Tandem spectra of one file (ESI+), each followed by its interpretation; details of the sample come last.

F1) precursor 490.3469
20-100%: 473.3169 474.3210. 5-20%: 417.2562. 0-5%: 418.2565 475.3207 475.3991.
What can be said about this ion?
Unknown. RT 812 s.

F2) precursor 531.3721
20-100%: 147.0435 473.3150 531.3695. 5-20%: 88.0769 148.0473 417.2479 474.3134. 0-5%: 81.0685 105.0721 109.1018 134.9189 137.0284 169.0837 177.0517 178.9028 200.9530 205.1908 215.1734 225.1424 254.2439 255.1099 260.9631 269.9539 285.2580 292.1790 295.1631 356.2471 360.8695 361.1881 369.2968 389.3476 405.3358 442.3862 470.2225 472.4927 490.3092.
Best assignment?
No annotation. RT 813 s.

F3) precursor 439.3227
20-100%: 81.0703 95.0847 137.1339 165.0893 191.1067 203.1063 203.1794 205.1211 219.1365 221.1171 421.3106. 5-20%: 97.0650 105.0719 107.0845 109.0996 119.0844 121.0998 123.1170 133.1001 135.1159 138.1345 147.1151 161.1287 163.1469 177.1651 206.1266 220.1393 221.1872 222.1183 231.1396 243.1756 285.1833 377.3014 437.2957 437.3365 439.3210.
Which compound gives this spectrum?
The ion is C29H43O3+. Class: Prenol lipids. Confidence 0.99. RT 814 s.

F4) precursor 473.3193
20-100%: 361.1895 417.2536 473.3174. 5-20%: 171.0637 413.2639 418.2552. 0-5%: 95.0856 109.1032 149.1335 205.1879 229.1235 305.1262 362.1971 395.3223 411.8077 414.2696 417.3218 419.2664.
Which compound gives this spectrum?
Unknown. RT 814 s.

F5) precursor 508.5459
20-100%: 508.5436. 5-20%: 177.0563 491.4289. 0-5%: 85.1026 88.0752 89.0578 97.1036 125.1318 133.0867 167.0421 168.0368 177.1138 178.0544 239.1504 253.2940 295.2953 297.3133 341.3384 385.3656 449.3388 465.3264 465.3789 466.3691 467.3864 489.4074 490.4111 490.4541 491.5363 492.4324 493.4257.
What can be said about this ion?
Unassigned. RT 816 s.

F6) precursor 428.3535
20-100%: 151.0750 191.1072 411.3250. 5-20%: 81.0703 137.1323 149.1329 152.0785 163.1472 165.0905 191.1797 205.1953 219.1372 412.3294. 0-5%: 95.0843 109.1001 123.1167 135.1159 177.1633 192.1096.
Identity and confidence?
The ion is C28H46NO2+. Confidence 1.00. RT 821 s.

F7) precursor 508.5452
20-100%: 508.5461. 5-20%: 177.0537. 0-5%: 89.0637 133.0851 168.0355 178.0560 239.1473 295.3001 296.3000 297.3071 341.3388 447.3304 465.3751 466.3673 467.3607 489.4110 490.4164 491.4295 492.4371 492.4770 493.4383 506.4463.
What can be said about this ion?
No annotation. RT 821 s.

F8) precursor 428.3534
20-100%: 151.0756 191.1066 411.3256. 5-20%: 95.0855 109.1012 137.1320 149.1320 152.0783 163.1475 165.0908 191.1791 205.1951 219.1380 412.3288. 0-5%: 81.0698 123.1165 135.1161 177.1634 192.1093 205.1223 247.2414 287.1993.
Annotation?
The ion is C28H46NO2+. Confidence 1.00. RT 822 s.

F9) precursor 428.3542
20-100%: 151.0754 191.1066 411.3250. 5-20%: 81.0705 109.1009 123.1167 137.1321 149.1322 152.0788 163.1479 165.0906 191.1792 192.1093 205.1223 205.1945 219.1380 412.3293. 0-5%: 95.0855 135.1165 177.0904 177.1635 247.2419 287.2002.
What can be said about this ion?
The ion is C28H46NO2+. Class: Prenol lipids. Confidence 1.00. RT 822 s.

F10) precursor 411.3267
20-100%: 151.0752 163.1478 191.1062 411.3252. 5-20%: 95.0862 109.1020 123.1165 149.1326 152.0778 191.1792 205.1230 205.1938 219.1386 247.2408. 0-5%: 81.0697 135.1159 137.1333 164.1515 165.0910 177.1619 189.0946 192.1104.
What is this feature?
The ion is C28H43O2+. Confidence 1.00. RT 823 s.

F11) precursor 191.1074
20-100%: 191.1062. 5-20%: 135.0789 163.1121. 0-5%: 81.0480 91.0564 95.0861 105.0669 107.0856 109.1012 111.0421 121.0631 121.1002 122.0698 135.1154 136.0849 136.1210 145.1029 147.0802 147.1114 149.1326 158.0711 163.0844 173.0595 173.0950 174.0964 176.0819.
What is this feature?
The ion is C12H15O2+. Confidence 1.00. RT 823 s.

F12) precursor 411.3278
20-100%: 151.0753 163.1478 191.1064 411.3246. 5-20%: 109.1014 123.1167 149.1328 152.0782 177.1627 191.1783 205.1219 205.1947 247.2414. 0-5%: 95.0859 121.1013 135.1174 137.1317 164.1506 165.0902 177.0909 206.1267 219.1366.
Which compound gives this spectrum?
The ion is C28H43O2+. Class: Prenol lipids. Confidence 1.00. RT 824 s.

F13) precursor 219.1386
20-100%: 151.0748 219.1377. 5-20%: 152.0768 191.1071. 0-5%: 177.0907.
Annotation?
The ion is C14H19O2+. Class: Benzopyrans. Confidence 0.99. RT 826 s.
Candidates, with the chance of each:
  Cc1cc2c(c(C)c1O)CCC1(CCC1)O2 as [M+H]+: 0.12
  2-(2-hydroxyethyl)-2,5,8-trimethyl-3,4-dihydrochromen-6-ol, Cc1cc(O)c(C)c2c1OC(C)(CCO)CC2 as [M+H-H2O]+: 0.11
  2-(2-hydroxyethyl)-2,5,7-trimethyl-3,4-dihydrochromen-6-ol, Cc1cc2c(c(C)c1O)CCC(C)(CCO)O2 as [M+H-H2O]+: 0.06
  Cc1c(O)cc2c(c1C)OC1(CCC1)CC2 as [M+H]+: 0.05
  2-(2-hydroxyethyl)-2,7,8-trimethyl-3,4-dihydrochromen-6-ol, Cc1c(O)cc2c(c1C)OC(C)(CCO)CC2 as [M+H-H2O]+: 0.03
  something else: 0.63

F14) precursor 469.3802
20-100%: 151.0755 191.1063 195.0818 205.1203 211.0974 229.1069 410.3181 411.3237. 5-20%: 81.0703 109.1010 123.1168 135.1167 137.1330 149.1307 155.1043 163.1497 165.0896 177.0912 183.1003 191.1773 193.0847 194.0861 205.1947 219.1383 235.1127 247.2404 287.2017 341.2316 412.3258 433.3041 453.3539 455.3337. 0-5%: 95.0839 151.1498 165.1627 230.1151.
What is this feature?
The ion is C30H49N2O2+. Another ion of the same compound would help confirm this. Confidence 0.96. RT 826 s.

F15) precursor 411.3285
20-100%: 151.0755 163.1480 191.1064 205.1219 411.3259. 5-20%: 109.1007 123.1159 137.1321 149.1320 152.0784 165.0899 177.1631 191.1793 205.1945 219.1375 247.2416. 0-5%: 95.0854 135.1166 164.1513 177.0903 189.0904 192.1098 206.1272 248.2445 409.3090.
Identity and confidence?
The ion is C28H43O2+. Confidence 1.00. RT 827 s.

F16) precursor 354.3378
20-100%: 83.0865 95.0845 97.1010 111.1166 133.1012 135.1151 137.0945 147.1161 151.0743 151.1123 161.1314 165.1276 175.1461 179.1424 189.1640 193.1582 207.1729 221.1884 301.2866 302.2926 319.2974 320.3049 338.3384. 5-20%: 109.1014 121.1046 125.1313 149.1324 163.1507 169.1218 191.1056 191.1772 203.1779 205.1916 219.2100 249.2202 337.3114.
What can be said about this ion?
Best formula C22H43NO2 as [M+H]+; not identified further. RT 827 s.

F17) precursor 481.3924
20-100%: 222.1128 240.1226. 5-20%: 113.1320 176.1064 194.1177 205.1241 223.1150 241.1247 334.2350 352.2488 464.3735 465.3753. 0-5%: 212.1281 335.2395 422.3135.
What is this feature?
No confident match or formula. RT 831 s.

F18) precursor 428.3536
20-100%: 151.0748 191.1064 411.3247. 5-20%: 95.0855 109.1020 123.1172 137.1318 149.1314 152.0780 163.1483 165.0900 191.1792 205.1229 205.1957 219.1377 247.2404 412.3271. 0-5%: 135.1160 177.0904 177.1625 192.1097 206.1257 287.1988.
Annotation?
The ion is C28H46NO2+. Confidence 1.00. RT 832 s.

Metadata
Source: Euphorbia hirta
Mass spectrometer: Maxis II q-TOF
Preparation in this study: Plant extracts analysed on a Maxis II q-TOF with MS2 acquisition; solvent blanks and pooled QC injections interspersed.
This injection: material: stem
Title: Various plant parts
Keywords: Euphorbia, LC-MS
